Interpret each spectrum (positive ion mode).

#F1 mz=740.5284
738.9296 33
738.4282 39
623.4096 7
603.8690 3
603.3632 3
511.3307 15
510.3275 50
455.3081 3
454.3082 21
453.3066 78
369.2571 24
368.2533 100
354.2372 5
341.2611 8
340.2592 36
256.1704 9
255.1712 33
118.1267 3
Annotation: Fragments: 510.3275 C20H44N7O8+, 368.2533 C14H34N5O6+, 256.1704 C17H22NO+, 255.1712 C13H23N2O3+. C37H70N7O8+; most likely C37H69N7O8 as [M+H]+. No structure assigned. Likely class: Polypeptides. Retention time: 351 s.

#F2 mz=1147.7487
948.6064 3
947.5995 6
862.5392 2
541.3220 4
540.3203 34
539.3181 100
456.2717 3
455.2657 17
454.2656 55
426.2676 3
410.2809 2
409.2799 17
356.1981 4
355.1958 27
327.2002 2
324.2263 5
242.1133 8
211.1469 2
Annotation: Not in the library, but it fragments like Trichodermide D (CCC(C)C(NC(=O)C(CCC(N)=O)NC(=O)C(C)(C)NC(C)=O)C(=O)NC(C(=O)NC(C)(C)C(=O)N1CCCC1C(=O)NC(C(=O)NC(CC(C)C)C(=O)NC(C)(C)C(=O)N1CCCC1C(=O)NC(CO)C(C)C)C(C)CC)C(C)C) offset by -14.0157 = -CH2. That gives C56H98N12O13 ([M+H]+). Likely change: one CH2 fewer (demethylated form or lower homolog). Retention time: 334 s.

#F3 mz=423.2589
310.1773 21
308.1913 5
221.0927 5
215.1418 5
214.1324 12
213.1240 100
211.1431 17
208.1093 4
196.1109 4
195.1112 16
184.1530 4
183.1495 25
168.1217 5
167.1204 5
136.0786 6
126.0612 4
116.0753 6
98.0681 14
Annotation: Fragments: 310.1773 C15H24N3O4+, 221.0927 C11H13N2O3+, 213.1240 C10H17N2O3+, 208.1093 C10H14N3O2+, 183.1495 C10H19N2O+. C21H35N4O5+; most likely C21H34N4O5 as [M+H]+. No structure assigned. Retention time: 136 s.
Structure candidates for C21H34N4O5 [M+H]+, most likely first: CC(C)CC(N)C(=O)N1CCCC1C(=O)N1CCCC1C(=O)N1CCCC1C(=O)O (in silico) (10%); CCC(C)C(N)C(=O)N1CCCC1C(=O)N1CCCC1C(=O)N1CCCC1C(=O)O (in silico) (9%); not listed (81%)

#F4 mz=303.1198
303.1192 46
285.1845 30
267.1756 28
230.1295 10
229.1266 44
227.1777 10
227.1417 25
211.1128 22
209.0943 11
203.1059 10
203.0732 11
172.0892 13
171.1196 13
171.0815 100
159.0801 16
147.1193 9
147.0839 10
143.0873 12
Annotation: Main product ions: 211.1128 C15H15O+, 171.0815 C12H11O+, 143.0873 C11H11+. The ion is C15H20NaO5+. Retention time: 253 s.

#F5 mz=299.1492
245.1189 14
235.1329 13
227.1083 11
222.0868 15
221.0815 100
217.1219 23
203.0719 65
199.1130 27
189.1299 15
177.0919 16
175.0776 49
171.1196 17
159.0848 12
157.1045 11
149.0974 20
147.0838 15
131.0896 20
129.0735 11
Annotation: Peaks explained: 221.0815 C12H13O4+, 203.0719 C12H11O3+, 199.1130 C14H15O+, 149.0974 C10H13O+. Level 2: Hydroheptilidic-acid | C15H22O6 | [M+H]+ | CC(C)C1CCC2(O)COC(=O)C2C1C=C(CO)C(=O)O. Retention time: 188 s.

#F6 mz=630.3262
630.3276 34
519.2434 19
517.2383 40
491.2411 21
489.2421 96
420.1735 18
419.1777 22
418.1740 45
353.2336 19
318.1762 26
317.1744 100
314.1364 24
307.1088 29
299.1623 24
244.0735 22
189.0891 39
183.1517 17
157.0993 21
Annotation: Peaks explained: 491.2411 C24H40ClO8+, 189.0891 C7H13N2O4+. C29H49ClN5O8+; most likely C29H48ClN5O8 as [M+H]+. No structure assigned. Retention time: 263 s.

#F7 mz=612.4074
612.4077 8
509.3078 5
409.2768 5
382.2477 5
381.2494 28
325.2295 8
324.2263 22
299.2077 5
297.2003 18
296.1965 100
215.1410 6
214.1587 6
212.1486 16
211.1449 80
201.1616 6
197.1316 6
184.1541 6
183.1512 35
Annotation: Peaks explained: 324.2263 C12H30N5O5+, 211.1449 C11H19N2O2+, 201.1616 C10H21N2O2+, 183.1512 C10H19N2O+. The ion is C29H54N7O7+. Retention time: 384 s.

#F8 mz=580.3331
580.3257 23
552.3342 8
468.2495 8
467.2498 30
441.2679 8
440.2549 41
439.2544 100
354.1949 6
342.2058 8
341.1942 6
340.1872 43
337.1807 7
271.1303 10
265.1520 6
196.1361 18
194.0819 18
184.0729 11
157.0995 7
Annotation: Fragment formulas: 467.2498 C22H35N4O7+, 439.2544 C21H35N4O6+, 340.1872 C16H26N3O5+. C28H46N5O8+; most likely C28H45N5O8 as [M+H]+. No structure assigned. Retention time: 242 s.

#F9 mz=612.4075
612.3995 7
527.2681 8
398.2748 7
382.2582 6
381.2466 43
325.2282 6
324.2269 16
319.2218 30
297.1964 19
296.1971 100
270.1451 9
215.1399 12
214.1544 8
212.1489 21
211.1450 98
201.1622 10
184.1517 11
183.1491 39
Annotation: Fragment formulas: 398.2748 C14H36N7O6+, 381.2466 C14H33N6O6+, 324.2269 C12H30N5O5+, 215.1399 C10H19N2O3+, 211.1450 C11H19N2O2+, 201.1622 C10H21N2O2+. The ion is C29H54N7O7+. Retention time: 406 s.

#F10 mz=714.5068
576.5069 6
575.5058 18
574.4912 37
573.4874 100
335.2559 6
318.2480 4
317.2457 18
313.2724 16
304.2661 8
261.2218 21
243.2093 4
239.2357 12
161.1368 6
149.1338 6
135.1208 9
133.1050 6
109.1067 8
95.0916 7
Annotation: Fragment formulas: 575.5058 C37H67O4+, 573.4874 C37H65O4+, 304.2661 C20H34NO+, 261.2218 C18H29O+. PE 34:3, C39H72NO8P, [M+H]+; phosphatidylethanolamine by its class-specific fragments. Retention time: 490 s.

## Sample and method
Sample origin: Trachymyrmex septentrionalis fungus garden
Acquired on: maXis
Run details: time: day 4; extract: dichloromethane:methanol 2:1; treatment: Trichoderma sp. JKS1884; material: fungus garden
Title: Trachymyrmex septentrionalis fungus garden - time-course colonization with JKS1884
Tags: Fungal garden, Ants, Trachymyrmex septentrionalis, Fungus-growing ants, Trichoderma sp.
